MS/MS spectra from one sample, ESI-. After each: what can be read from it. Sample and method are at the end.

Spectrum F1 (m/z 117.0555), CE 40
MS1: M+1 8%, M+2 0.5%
productMz = 59.013, relInt = 100, annotation = C2H3O2- (C3H6O lost)
productMz = 117.056, relInt = 50, annotation = precursor
productMz = 99.926, relInt = 30
productMz = 87.045, relInt = 21, annotation = C4H7O2- (CH2O lost)
productMz = 71.050, relInt = 18, annotation = C4H7O- (CH2O2 lost)
productMz = 73.029, relInt = 16, annotation = C3H5O2- (C2H4O lost)
Result: Composition C5H9O3-; not identified further. Retention 4.6 min.

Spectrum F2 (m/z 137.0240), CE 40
productMz = 93.035, relInt = 100, annotation = C6H5O- (CO2 lost)
productMz = 137.024, relInt = 33, annotation = precursor
productMz = 92.920, relInt = 31
productMz = 92.051, relInt = 27
productMz = 94.038, relInt = 16
productMz = 94.918, relInt = 12
productMz = 134.865, relInt = 12
productMz = 135.050, relInt = 9
productMz = 94.030, relInt = 4
Result: C7H5O3-; most likely C7H6O3 as [M-H]-. No structure assigned. Retention 4.5 min.
Structure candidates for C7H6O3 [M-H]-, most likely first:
  Salicylic acid, O=C(O)c1ccccc1O 19%
  4-oxocyclohexa-2,5-diene-1-carboxylic acid, O=C1C=CC(C(=O)O)C=C1 18%
  3-hydroxybenzoic acid, O=C(O)c1cccc(O)c1 4%
  none of these 59%

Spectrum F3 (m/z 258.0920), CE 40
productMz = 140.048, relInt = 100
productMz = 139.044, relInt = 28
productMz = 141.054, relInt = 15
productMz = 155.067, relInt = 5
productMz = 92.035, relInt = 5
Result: No confident match or formula. Retention 4.1 min.

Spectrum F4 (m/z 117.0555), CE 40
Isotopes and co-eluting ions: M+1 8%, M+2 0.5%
productMz = 59.013, relInt = 100, annotation = C2H3O2- (C3H6O lost)
productMz = 117.056, relInt = 59, annotation = precursor
productMz = 71.050, relInt = 51, annotation = C4H7O- (CH2O2 lost)
productMz = 99.926, relInt = 48
productMz = 73.029, relInt = 28, annotation = C3H5O2- (C2H4O lost)
productMz = 87.045, relInt = 17, annotation = C4H7O2- (CH2O lost)
productMz = 72.045, relInt = 7
productMz = 98.025, relInt = 6
Result: Composition C5H9O3-; not identified further. Retention 4.7 min.

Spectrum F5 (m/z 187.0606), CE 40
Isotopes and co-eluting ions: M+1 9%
productMz = 59.013, relInt = 100, annotation = C2H3O2-
productMz = 125.060, relInt = 62, annotation = C7H9O2- (CH2O3 lost)
productMz = 127.076, relInt = 47
productMz = 117.019, relInt = 47, annotation = C4H5O4- (C4H6O lost)
productMz = 115.040, relInt = 47, annotation = C5H7O3- (C3H4O2 lost)
productMz = 143.071, relInt = 44, annotation = C7H11O3- (CO2 lost)
productMz = 83.050, relInt = 39, annotation = C5H7O-
productMz = 144.103, relInt = 39
productMz = 71.050, relInt = 38, annotation = C4H7O-
productMz = 80.965, relInt = 34
productMz = 73.029, relInt = 34, annotation = C3H5O2-
productMz = 79.957, relInt = 34
productMz = 71.014, relInt = 30, annotation = C3H3O2-
productMz = 187.061, relInt = 27, annotation = precursor
productMz = 143.100, relInt = 23
productMz = 101.061, relInt = 21, annotation = C5H9O2- (C3H2O3 lost)
productMz = 85.030, relInt = 21, annotation = C4H5O2-
productMz = 109.066, relInt = 20, annotation = C7H9O- (CH2O4 lost)
productMz = 126.073, relInt = 19
productMz = 140.048, relInt = 19, annotation = C7H8O3-•
productMz = 87.009, relInt = 18, annotation = C3H3O3-
productMz = 97.066, relInt = 16, annotation = C6H9O- (C2H2O4 lost)
productMz = 113.061, relInt = 15, annotation = C6H9O2- (C2H2O3 lost)
productMz = 114.073, relInt = 13
productMz = 142.087, relInt = 13
productMz = 88.041, relInt = 13
productMz = 169.050, relInt = 13, annotation = C8H9O4- (H2O lost)
productMz = 97.030, relInt = 13, annotation = C5H5O2- (C3H6O3 lost)
Result: C8H11O5-; most likely C8H12O5 as [M-H]-. No structure assigned. Retention 4.1 min.

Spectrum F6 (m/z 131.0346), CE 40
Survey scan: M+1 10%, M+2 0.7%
productMz = 87.045, relInt = 100, annotation = C4H7O2- (CO2 lost)
productMz = 131.035, relInt = 23, annotation = precursor
productMz = 88.049, relInt = 10
productMz = 113.025, relInt = 6, annotation = C5H5O3- (H2O lost)
Result: C5H7O4-; most likely C5H8O4 as [M-H]-. No structure assigned. Likely class: Fatty Acyls. Retention 4.2 min.
Structure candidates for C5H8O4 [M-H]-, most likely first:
  Methylsuccinic acid, CC(CC(=O)O)C(=O)O 33%
  Glutaric acid, O=C(O)CCCC(=O)O 16%
  none of these 51%

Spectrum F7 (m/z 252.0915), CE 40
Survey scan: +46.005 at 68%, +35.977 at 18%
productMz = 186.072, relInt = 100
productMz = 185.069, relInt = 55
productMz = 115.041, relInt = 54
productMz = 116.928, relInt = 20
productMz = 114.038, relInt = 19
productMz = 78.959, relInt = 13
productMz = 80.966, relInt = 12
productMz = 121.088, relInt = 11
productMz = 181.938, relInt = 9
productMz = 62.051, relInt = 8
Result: Unassigned. Retention 3.6 min.

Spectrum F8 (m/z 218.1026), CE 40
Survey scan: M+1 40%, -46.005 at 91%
productMz = 88.041, relInt = 100, annotation = C3H6NO2-
productMz = 146.082, relInt = 58, annotation = C6H12NO3- (C3H4O2 lost)
productMz = 147.085, relInt = 18
productMz = 71.014, relInt = 16, annotation = C3H3O2-
productMz = 89.044, relInt = 12
productMz = 83.050, relInt = 12
productMz = 114.056, relInt = 8
productMz = 71.050, relInt = 7, annotation = C4H7O-
productMz = 87.009, relInt = 7
productMz = 99.046, relInt = 6, annotation = C5H7O2-
productMz = 145.050, relInt = 5
productMz = 59.013, relInt = 5, annotation = C2H3O2-
productMz = 172.990, relInt = 5
productMz = 72.993, relInt = 5
productMz = 119.072, relInt = 4
Result: Level 3: C9H17NO5 | [M-H]- | pantothenic acid or isomer | CC(C)(CO)C(O)C(=O)NCCC(=O)O. Retention 4.4 min.

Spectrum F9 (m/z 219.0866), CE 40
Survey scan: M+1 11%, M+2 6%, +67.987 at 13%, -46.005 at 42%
productMz = 115.040, relInt = 100, annotation = C5H7O3-
productMz = 88.041, relInt = 61
productMz = 201.076, relInt = 41, annotation = C9H13O5- (H2O lost)
productMz = 71.050, relInt = 35, annotation = C4H7O-
productMz = 146.082, relInt = 32
productMz = 99.046, relInt = 31, annotation = C5H7O2-
productMz = 108.989, relInt = 22
productMz = 89.044, relInt = 17
productMz = 157.087, relInt = 14, annotation = C8H13O3- (CH2O3 lost)
productMz = 111.081, relInt = 12, annotation = C7H11O-
productMz = 152.978, relInt = 12
productMz = 147.085, relInt = 11
productMz = 128.052, relInt = 10
productMz = 89.025, relInt = 7, annotation = C3H5O3-
productMz = 113.061, relInt = 6, annotation = C6H9O2-
productMz = 71.014, relInt = 6, annotation = C3H3O2-
productMz = 139.076, relInt = 6, annotation = C8H11O2- (CH4O4 lost)
productMz = 57.034, relInt = 5, annotation = C3H5O-
Result: Composition C9H15O6-; not identified further. Retention 4.7 min.

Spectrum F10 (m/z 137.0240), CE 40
productMz = 93.035, relInt = 100, annotation = C6H5O- (CO2 lost)
productMz = 93.046, relInt = 60
productMz = 137.024, relInt = 30, annotation = precursor
productMz = 92.920, relInt = 16
productMz = 94.038, relInt = 11
productMz = 92.994, relInt = 8
productMz = 134.865, relInt = 5
productMz = 94.917, relInt = 5
productMz = 135.051, relInt = 5
Result: Composition C7H5O3-; not identified further. Retention 3.6 min.

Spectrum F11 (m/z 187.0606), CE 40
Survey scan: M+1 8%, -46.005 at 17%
productMz = 125.060, relInt = 100, annotation = C7H9O2- (CH2O3 lost)
productMz = 100.954, relInt = 32
productMz = 85.030, relInt = 17, annotation = C4H5O2-
productMz = 125.097, relInt = 12
productMz = 59.013, relInt = 11, annotation = C2H3O2-
productMz = 100.914, relInt = 10
productMz = 143.071, relInt = 10, annotation = C7H11O3- (CO2 lost)
productMz = 101.925, relInt = 8
productMz = 126.065, relInt = 7
productMz = 97.066, relInt = 6, annotation = C6H9O- (C2H2O4 lost)
productMz = 85.930, relInt = 6
productMz = 127.040, relInt = 6, annotation = C6H7O3- (C2H4O2 lost)
productMz = 83.050, relInt = 6, annotation = C5H7O-
productMz = 99.926, relInt = 6
productMz = 73.029, relInt = 6, annotation = C3H5O2-
productMz = 71.050, relInt = 5, annotation = C4H7O-
productMz = 127.076, relInt = 5
productMz = 187.060, relInt = 5, annotation = precursor
productMz = 117.055, relInt = 5, annotation = C5H9O3- (C3H2O2 lost)
productMz = 129.056, relInt = 4, annotation = C6H9O3- (C2H2O2 lost)
productMz = 140.047, relInt = 4
Result: Composition C8H11O5-; not identified further. Retention 4.5 min.

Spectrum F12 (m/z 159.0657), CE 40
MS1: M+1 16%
productMz = 59.013, relInt = 100, annotation = C2H3O2-
productMz = 159.066, relInt = 97, annotation = precursor
productMz = 130.983, relInt = 95
productMz = 102.989, relInt = 73
productMz = 97.066, relInt = 67, annotation = C6H9O- (CH2O3 lost)
productMz = 85.066, relInt = 62, annotation = C5H9O- (C2H2O3 lost)
productMz = 115.076, relInt = 55, annotation = C6H11O2- (CO2 lost)
productMz = 71.050, relInt = 42, annotation = C4H7O- (C3H4O3 lost)
productMz = 57.034, relInt = 42, annotation = C3H5O-
productMz = 114.056, relInt = 41
productMz = 141.055, relInt = 38, annotation = C7H9O3- (H2O lost)
productMz = 113.061, relInt = 35, annotation = C6H9O2- (CH2O2 lost)
productMz = 115.061, relInt = 23
productMz = 86.994, relInt = 21
productMz = 114.989, relInt = 20
productMz = 119.072, relInt = 20
productMz = 89.025, relInt = 20, annotation = C3H5O3- (C4H6O lost)
productMz = 101.061, relInt = 19, annotation = C5H9O2- (C2H2O2 lost)
productMz = 71.014, relInt = 17, annotation = C3H3O2- (C4H8O2 lost)
productMz = 73.029, relInt = 17, annotation = C3H5O2- (C4H6O2 lost)
productMz = 85.030, relInt = 15, annotation = C4H5O2- (C3H6O2 lost)
productMz = 95.051, relInt = 14, annotation = C6H7O- (CH2O2 + H2O lost)
productMz = 87.045, relInt = 12, annotation = C4H7O2- (C3H4O2 lost)
productMz = 132.981, relInt = 12
productMz = 131.984, relInt = 12
productMz = 128.053, relInt = 11
productMz = 118.069, relInt = 11
productMz = 99.046, relInt = 11, annotation = C5H7O2- (C2H4O2 lost)
Result: Composition C7H11O4-; not identified further. Retention 4.3 min.

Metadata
Species: Caenorhabditis elegans
Run details: method: negative mode; treatment: heat shock; fraction: 4-4.5 min; fractionation: fraction 4-4.5 min
Title: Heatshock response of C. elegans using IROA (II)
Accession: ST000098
